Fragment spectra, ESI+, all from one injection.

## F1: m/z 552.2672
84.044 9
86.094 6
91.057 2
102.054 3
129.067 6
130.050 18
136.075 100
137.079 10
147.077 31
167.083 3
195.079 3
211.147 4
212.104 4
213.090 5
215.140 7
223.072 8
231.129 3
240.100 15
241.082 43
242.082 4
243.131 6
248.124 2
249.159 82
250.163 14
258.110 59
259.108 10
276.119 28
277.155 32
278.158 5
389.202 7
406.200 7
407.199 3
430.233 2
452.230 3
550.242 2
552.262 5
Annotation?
Ion C25H38N5O9+, likely [M+H]+ of C25H37N5O9; structure open. tR 1.3 min.
Ranked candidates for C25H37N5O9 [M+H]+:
  CC(C)CC(NC(=O)C(N)Cc1ccc(O)cc1)C(=O)NC(CCC(=O)O)C(=O)NC(CCC(N)=O)C(=O)O (in silico) 0.07
  CCC(C)C(NC(=O)C(N)Cc1ccc(O)cc1)C(=O)NC(CCC(=O)O)C(=O)NC(CCC(N)=O)C(=O)O (in silico) 0.03
  none of these 0.90
Fragment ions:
  m/z 84.044 C4H6NO+
  m/z 129.067 C5H9N2O2+
  m/z 130.050 C5H8NO3+
  m/z 136.075 C8H10NO+
  m/z 147.077 C5H11N2O3+
  m/z 215.140 C10H19N2O3+
  m/z 223.072 C10H11N2O4+
  m/z 241.082 C10H13N2O5+
  m/z 249.159 C14H21N2O2+
  m/z 258.110 C12H18O6+•
  m/z 259.108 C14H15N2O3+
  m/z 276.119 C10H18N3O6+
  m/z 277.155 C15H21N2O3+
  m/z 389.202 C16H29N4O7+
  m/z 552.262 C25H38N5O9+ precursor

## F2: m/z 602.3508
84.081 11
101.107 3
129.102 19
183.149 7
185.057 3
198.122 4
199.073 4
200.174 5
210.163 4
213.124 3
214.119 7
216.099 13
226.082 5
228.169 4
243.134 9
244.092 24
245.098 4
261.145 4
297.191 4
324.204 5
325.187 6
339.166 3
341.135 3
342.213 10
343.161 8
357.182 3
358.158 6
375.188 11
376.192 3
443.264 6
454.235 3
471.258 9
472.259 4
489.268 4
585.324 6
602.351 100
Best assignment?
Ion C26H48N7O9+, likely [M+H]+ of C26H47N7O9; structure open. Class: Carboxylic acids and derivatives. tR 1.2 min.
Ranked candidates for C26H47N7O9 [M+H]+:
  CC(C)CC(NC(=O)C(CCC(=O)O)NC(=O)C(CC(N)=O)NC(=O)C(NC(=O)C(N)CCCCN)C(C)C)C(=O)O (in silico) 0.09
  CCC(C)C(NC(=O)C(CCC(=O)O)NC(=O)C(CC(N)=O)NC(=O)C(NC(=O)C(N)CCCCN)C(C)C)C(=O)O (in silico) 0.04
  none of these 0.87
Fragment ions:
  m/z 84.081 C5H10N+
  m/z 101.107 C5H13N2+
  m/z 129.102 C6H13N2O+
  m/z 183.149 C10H19N2O+
  m/z 185.057 C8H5N6+
  m/z 198.122 C7H14N6O+•
  m/z 199.073 C9H7N6+
  m/z 214.119 C9H16N3O3+
  m/z 226.082 C9H12N3O4+
  m/z 244.092 C9H14N3O5+
  m/z 324.204 C15H26N5O3+
  m/z 325.187 C15H25N4O4+
  m/z 339.166 C15H23N4O5+
  m/z 341.135 C15H21N2O7+
  m/z 343.161 C14H23N4O6+
  m/z 358.158 C13H22N6O6+•
  m/z 375.188 C15H27N4O7+
  m/z 585.324 C26H45N6O9+
  m/z 602.351 C26H48N7O9+ precursor

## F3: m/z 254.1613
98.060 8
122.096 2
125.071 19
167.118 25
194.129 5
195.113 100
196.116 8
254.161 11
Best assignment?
Composition C11H20N5O2+; not identified further. Class: Carboxylic acids and derivatives. tR 0.4 min.
Fragment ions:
  m/z 98.060 C5H8NO+
  m/z 125.071 C6H9N2O+
  m/z 167.118 C9H15N2O+
  m/z 194.129 C10H16N3O+
  m/z 195.113 C10H15N2O2+
  m/z 254.161 C11H20N5O2+ precursor

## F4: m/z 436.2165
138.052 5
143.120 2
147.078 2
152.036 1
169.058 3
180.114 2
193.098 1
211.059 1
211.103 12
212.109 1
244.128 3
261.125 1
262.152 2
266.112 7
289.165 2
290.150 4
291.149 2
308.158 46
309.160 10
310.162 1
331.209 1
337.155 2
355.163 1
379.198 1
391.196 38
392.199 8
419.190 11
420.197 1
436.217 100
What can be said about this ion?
Ion C18H31N5NaO6+, likely [M+Na]+ of C18H31N5O6; structure open. tR 1.3 min.
Ranked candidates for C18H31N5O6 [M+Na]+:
  CC(C)CC(N)C(=O)NCC(=O)N1CCCC1C(=O)NC(CCC(N)=O)C(=O)O (in silico) 0.07
  CCC(C)C(N)C(=O)NCC(=O)N1CCCC1C(=O)NC(CCC(N)=O)C(=O)O (in silico) 0.03
  none of these 0.90
Fragment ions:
  m/z 147.078 C8H12NaO+
  m/z 169.058 C5H10N2NaO3+
  m/z 211.103 C5H15N4O5+
  m/z 262.152 C12H21N3NaO2+
  m/z 290.150 C15H20N3O3+
  m/z 308.158 C13H23N3NaO4+
  m/z 391.196 C17H28N4NaO5+
  m/z 419.190 C18H28N4NaO6+
  m/z 436.217 C18H31N5NaO6+ precursor

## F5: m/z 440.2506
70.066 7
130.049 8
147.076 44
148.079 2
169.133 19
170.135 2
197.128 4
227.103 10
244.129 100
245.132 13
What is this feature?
Ion C20H34N5O6+, likely [M+H]+ of C20H33N5O6; structure open. tR 0.5 min.
Ranked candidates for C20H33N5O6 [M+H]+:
  CC(C)C(NC(=O)C1CCCN1)C(=O)N1CCCC1C(=O)NC(CCC(N)=O)C(=O)O (in silico) 0.24
  none of these 0.76
Fragment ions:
  m/z 70.066 C4H8N+
  m/z 130.049 C5H8NO3+
  m/z 147.076 C5H11N2O3+
  m/z 169.133 C9H17N2O+
  m/z 197.128 C10H17N2O2+
  m/z 227.103 C10H15N2O4+
  m/z 244.129 C10H18N3O4+

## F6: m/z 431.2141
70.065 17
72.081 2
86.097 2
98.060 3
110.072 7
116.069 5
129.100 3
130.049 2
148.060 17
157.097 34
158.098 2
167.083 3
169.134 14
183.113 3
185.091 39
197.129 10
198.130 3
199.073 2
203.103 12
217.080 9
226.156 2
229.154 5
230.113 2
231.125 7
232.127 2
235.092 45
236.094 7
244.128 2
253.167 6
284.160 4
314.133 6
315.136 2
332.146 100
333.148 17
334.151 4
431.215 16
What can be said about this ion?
Ion C18H31N4O8+, likely [M+H]+ of C18H30N4O8; structure open. tR 0.5 min.
Ranked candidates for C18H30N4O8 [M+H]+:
  CC(C)C(N)C(=O)N1CCCC1C(=O)NC(CO)C(=O)NC(CCC(=O)O)C(=O)O (in silico) 0.21
  none of these 0.79
Fragment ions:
  m/z 70.065 C4H8N+
  m/z 110.072 C5H8N3+
  m/z 148.060 C5H10NO4+
  m/z 157.097 C7H13N2O2+
  m/z 169.134 C9H17N2O+
  m/z 185.091 C8H13N2O3+
  m/z 197.129 C10H17N2O2+
  m/z 203.103 C8H15N2O4+
  m/z 229.154 C11H21N2O3+
  m/z 231.125 C12H15N4O+
  m/z 235.092 C8H15N2O6+
  m/z 314.133 C13H20N3O6+
  m/z 332.146 C13H22N3O7+
  m/z 431.215 C18H31N4O8+ precursor

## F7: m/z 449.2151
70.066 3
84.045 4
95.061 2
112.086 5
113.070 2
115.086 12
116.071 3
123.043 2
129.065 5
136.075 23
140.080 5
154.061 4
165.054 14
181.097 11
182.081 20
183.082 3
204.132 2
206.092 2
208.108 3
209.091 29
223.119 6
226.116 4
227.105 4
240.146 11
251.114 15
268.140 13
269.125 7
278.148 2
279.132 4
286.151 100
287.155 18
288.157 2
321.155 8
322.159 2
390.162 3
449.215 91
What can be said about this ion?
Ion C20H29N6O6+, likely [M+H]+ of C20H28N6O6; structure open. tR 0.9 min.
Fragment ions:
  m/z 115.086 C5H11N2O+
  m/z 129.065 C5H9N2O2+
  m/z 136.075 C8H10NO+
  m/z 154.061 C6H8N3O2+
  m/z 165.054 C9H9O3+
  m/z 181.097 C9H13N2O2+
  m/z 182.081 C9H12NO3+
  m/z 209.091 C8H11N5O2+•
  m/z 223.119 C10H15N4O2+
  m/z 227.105 C11H11N6+
  m/z 240.146 C10H18N5O2+
  m/z 251.114 C11H15N4O3+
  m/z 268.140 C11H18N5O3+
  m/z 269.125 C11H17N4O4+
  m/z 286.151 C11H20N5O4+
  m/z 321.155 C15H21N4O4+
  m/z 449.215 C20H29N6O6+ precursor

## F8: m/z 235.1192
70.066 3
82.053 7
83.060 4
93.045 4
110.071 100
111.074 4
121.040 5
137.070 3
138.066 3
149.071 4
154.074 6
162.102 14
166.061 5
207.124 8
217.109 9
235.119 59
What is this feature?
[M+H]+, C11H14N4O2, O=C1NC(Cc2cnc[nH]2)C(=O)N2CCCC12, Cyclo(his-pro) [level 2]. tR 0.3 min.
Fragment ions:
  m/z 83.060 C4H7N2+
  m/z 93.045 C5H5N2+
  m/z 110.071 C5H8N3+
  m/z 121.040 C6H5N2O+
  m/z 137.070 C7H9N2O+
  m/z 138.066 C6H8N3O+
  m/z 149.071 C8H9N2O+
  m/z 162.102 C9H12N3+
  m/z 166.061 C7H8N3O2+
  m/z 207.124 C10H15N4O+
  m/z 217.109 C11H13N4O+
  m/z 235.119 C11H15N4O2+ precursor

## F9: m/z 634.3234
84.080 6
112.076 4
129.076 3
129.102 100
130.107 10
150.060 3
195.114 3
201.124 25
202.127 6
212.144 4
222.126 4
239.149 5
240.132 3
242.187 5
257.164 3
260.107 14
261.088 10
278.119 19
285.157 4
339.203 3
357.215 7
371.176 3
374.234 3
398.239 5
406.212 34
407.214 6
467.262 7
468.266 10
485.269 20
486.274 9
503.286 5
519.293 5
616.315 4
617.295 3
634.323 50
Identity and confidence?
Ion C26H48N7O9S+, likely [M+H]+ of C26H47N7O9S; structure open. Class: Polypeptides. tR 1.4 min.
Fragment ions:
  m/z 84.080 C5H10N+
  m/z 129.102 C6H13N2O+
  m/z 212.144 C15H18N+
  m/z 222.126 C8H20N3O2S+
  m/z 242.187 C12H24N3O2+
  m/z 261.088 C14H9N6+
  m/z 357.215 C13H33N4O5S+
  m/z 468.266 C18H38N5O9+
  m/z 503.286 C18H43N6O8S+
  m/z 519.293 C25H39N6O6+
  m/z 634.323 C26H48N7O9S+ precursor

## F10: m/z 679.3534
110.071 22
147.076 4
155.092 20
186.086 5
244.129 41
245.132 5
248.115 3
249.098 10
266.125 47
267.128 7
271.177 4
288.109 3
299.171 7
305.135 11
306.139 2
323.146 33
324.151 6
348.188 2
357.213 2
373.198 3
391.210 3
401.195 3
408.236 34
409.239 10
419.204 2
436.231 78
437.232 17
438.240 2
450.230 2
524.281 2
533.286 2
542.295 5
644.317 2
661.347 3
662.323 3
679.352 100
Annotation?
Ion C29H47N10O9+, likely [M+H]+ of C29H46N10O9; structure open. Class: Polypeptides. tR 1.0 min.
Ranked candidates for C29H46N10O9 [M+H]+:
  CC(C)CC(NC(=O)CNC(=O)C(CCC(N)=O)NC(=O)C(N)Cc1cnc[nH]1)C(=O)N1CCCC1C(=O)NC(CCC(N)=O)C(=O)O 0.46
  CCC(C)C(NC(=O)CNC(=O)C(CCC(N)=O)NC(=O)C(N)Cc1cnc[nH]1)C(=O)N1CCCC1C(=O)NC(CCC(N)=O)C(=O)O (in silico) 0.05
  none of these 0.49
Fragment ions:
  m/z 110.071 C5H8N3+
  m/z 147.076 C5H11N2O3+
  m/z 155.092 C6H11N4O+
  m/z 249.098 C11H13N4O3+
  m/z 266.125 C11H16N5O3+
  m/z 271.177 C12H23N4O3+
  m/z 288.109 C13H14N5O3+
  m/z 408.236 C18H30N7O4+
  m/z 679.352 C29H47N10O9+ precursor

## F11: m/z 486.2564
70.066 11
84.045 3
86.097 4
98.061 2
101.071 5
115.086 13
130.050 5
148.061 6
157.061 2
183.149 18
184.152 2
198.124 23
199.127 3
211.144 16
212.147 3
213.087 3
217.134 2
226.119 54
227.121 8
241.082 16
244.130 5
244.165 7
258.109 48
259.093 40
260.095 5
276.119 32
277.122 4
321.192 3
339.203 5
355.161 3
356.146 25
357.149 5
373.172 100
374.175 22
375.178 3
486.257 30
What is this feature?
Ion C21H36N5O8+, likely [M+H]+ of C21H35N5O8; structure open. tR 1.1 min.
Ranked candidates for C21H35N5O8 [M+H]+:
  CCC(C)C(N)C(=O)N1CCCC1C(=O)NC(CCC(N)=O)C(=O)NC(CCC(=O)O)C(=O)O (in silico) 0.11
  CC(C)CC(N)C(=O)N1CCCC1C(=O)NC(CCC(N)=O)C(=O)NC(CCC(=O)O)C(=O)O (in silico) 0.06
  none of these 0.83
Fragment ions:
  m/z 70.066 C4H8N+
  m/z 101.071 C4H9N2O+
  m/z 115.086 C5H11N2O+
  m/z 130.050 C5H8NO3+
  m/z 183.149 C10H19N2O+
  m/z 198.124 C9H16N3O2+
  m/z 211.144 C11H19N2O2+
  m/z 226.119 C10H16N3O3+
  m/z 241.082 C10H13N2O5+
  m/z 244.130 C10H18N3O4+
  m/z 244.165 C11H22N3O3+
  m/z 258.109 C10H16N3O5+
  m/z 259.093 C10H15N2O6+
  m/z 276.119 C10H18N3O6+
  m/z 339.203 C16H27N4O4+
  m/z 373.172 C15H25N4O7+
  m/z 486.257 C21H36N5O8+ precursor

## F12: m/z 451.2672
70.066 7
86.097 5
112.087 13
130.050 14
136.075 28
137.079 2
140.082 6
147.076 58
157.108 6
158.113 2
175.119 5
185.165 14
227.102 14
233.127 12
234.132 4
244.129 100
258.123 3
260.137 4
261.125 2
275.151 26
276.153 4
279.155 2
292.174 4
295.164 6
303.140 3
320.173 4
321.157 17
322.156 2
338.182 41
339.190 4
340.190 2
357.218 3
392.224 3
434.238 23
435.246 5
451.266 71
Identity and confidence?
Ion C21H35N6O5+, likely [M+H]+ of C21H34N6O5; structure open. tR 1.5 min.
Fragment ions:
  m/z 70.066 C4H8N+
  m/z 86.097 C5H12N+
  m/z 112.087 C5H10N3+
  m/z 130.050 C5H8NO3+
  m/z 136.075 C8H10NO+
  m/z 140.082 C6H10N3O+
  m/z 147.076 C5H11N2O3+
  m/z 157.108 C6H13N4O+
  m/z 175.119 C6H15N4O2+
  m/z 185.165 C10H21N2O+
  m/z 227.102 C10H15N2O4+
  m/z 233.127 C13H17N2O2+
  m/z 244.129 C10H18N3O4+
  m/z 275.151 C14H19N4O2+
  m/z 295.164 C15H23N2O4+
  m/z 338.182 C15H24N5O4+
  m/z 434.238 C21H32N5O5+
  m/z 451.266 C21H35N6O5+ precursor

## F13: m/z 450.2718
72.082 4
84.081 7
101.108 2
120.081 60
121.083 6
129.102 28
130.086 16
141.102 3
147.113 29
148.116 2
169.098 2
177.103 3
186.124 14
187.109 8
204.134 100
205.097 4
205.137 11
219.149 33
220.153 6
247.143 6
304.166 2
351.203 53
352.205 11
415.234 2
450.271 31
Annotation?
Ion C22H36N5O5+, likely [M+H]+ of C22H35N5O5; structure open. Class: Polypeptides. tR 0.8 min.
Ranked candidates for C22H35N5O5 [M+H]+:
  CC(C)C(N)C(=O)NC(Cc1ccccc1)C(=O)NCC(=O)NC(CCCCN)C(=O)O (in silico) 0.22
  none of these 0.78
Fragment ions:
  m/z 84.081 C5H10N+
  m/z 120.081 C8H10N+
  m/z 129.102 C6H13N2O+
  m/z 130.086 C6H12NO2+
  m/z 147.113 C6H15N2O2+
  m/z 186.124 C8H16N3O2+
  m/z 187.109 C8H15N2O3+
  m/z 204.134 C8H18N3O3+
  m/z 219.149 C13H19N2O+
  m/z 247.143 C14H19N2O2+
  m/z 351.203 C17H27N4O4+
  m/z 450.271 C22H36N5O5+ precursor

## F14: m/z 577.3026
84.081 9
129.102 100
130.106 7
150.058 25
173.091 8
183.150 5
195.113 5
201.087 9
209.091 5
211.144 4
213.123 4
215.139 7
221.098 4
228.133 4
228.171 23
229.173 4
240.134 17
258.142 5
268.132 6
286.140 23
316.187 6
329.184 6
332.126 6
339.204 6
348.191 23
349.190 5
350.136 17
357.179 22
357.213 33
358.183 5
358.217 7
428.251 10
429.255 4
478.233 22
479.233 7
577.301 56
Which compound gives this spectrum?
Ion C24H45N6O8S+, likely [M+H]+ of C24H44N6O8S; structure open. tR 0.6 min.
Ranked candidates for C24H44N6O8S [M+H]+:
  CSCCC(NC(=O)C(C)NC(=O)C(CCC(=O)O)NC(=O)C(CCCCN)NC(=O)C(N)C(C)C)C(=O)O (in silico) 0.15
  none of these 0.85
Fragment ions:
  m/z 84.081 C5H10N+
  m/z 129.102 C6H13N2O+
  m/z 150.058 C5H12NO2S+
  m/z 183.150 C10H19N2O+
  m/z 195.113 C10H15N2O2+
  m/z 201.087 C8H13N2O4+
  m/z 209.091 C10H13N2O3+
  m/z 211.144 C11H19N2O2+
  m/z 215.139 C10H19N2O3+
  m/z 228.133 C10H18N3O3+
  m/z 228.171 C11H22N3O2+
  m/z 240.134 C11H18N3O3+
  m/z 286.140 C12H20N3O5+
  m/z 316.187 C14H26N3O5+
  m/z 329.184 C11H29N4O5S+
  m/z 348.191 C18H26N3O4+
  m/z 350.136 C11H22N6O5S+•
  m/z 357.179 C12H29N4O6S+
  m/z 357.213 C16H29N4O5+
  m/z 428.251 C19H34N5O6+
  m/z 478.233 C19H36N5O7S+
  m/z 479.233 C23H35N4O5S+
  m/z 577.301 C24H45N6O8S+ precursor

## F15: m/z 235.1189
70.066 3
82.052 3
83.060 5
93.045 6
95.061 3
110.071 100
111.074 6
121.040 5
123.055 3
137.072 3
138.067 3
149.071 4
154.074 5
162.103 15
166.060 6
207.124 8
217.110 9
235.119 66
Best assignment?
Composition C11H15N4O2+; not identified further. tR 1.0 min.
Fragment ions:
  m/z 83.060 C4H7N2+
  m/z 93.045 C5H5N2+
  m/z 110.071 C5H8N3+
  m/z 121.040 C6H5N2O+
  m/z 162.103 C9H12N3+
  m/z 166.060 C7H8N3O2+
  m/z 207.124 C10H15N4O+
  m/z 235.119 C11H15N4O2+ precursor

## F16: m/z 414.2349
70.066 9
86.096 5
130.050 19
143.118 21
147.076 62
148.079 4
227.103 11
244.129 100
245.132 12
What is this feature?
Ion C18H32N5O6+, likely [M+H]+ of C18H31N5O6; structure open. Class: Polypeptides. tR 1.3 min.
Ranked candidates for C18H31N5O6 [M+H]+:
  CC(C)CC(NC(=O)CN)C(=O)N1CCCC1C(=O)NC(CCC(N)=O)C(=O)O (in silico) 0.06
  CCC(C)C(NC(=O)CN)C(=O)N1CCCC1C(=O)NC(CCC(N)=O)C(=O)O (in silico) 0.05
  none of these 0.89
Fragment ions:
  m/z 70.066 C4H8N+
  m/z 86.096 C5H12N+
  m/z 130.050 C5H8NO3+
  m/z 143.118 C7H15N2O+
  m/z 147.076 C5H11N2O3+
  m/z 227.103 C10H15N2O4+
  m/z 244.129 C10H18N3O4+

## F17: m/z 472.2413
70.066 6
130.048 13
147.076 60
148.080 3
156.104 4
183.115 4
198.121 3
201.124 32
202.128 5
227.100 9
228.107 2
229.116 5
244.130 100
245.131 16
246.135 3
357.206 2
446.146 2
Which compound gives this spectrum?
Composition C20H34N5O8+; not identified further. tR 1.2 min.
Fragment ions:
  m/z 70.066 C4H8N+
  m/z 147.076 C5H11N2O3+
  m/z 201.124 C9H17N2O3+
  m/z 244.130 C10H18N3O4+

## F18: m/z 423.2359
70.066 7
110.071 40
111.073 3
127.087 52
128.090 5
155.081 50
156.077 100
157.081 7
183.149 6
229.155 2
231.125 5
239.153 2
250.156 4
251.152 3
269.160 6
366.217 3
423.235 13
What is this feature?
Ion C19H31N6O5+, likely [M+H]+ of C19H30N6O5; structure open. tR 0.4 min.
Ranked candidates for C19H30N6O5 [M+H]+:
  CC(C)CC(NC(=O)C1CCCN1C(=O)CN)C(=O)NC(Cc1cnc[nH]1)C(=O)O (in silico) 0.19
  CCC(C)C(NC(=O)C1CCCN1C(=O)CN)C(=O)NC(Cc1cnc[nH]1)C(=O)O (in silico) 0.03
  none of these 0.78
Fragment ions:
  m/z 110.071 C5H8N3+
  m/z 127.087 C6H11N2O+
  m/z 155.081 C7H11N2O2+
  m/z 156.077 C6H10N3O2+
  m/z 183.149 C10H19N2O+
  m/z 269.160 C12H21N4O3+
  m/z 423.235 C19H31N6O5+ precursor

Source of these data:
Source given for the study: food metagenome
Acquired on: maXis
Method: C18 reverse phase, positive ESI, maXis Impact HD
Material: food
Extract: ethanol-water
Study: GFOP - Food - Plate1-26;28
Tags: Food, Global FoodOmics, GFOP, Beverage
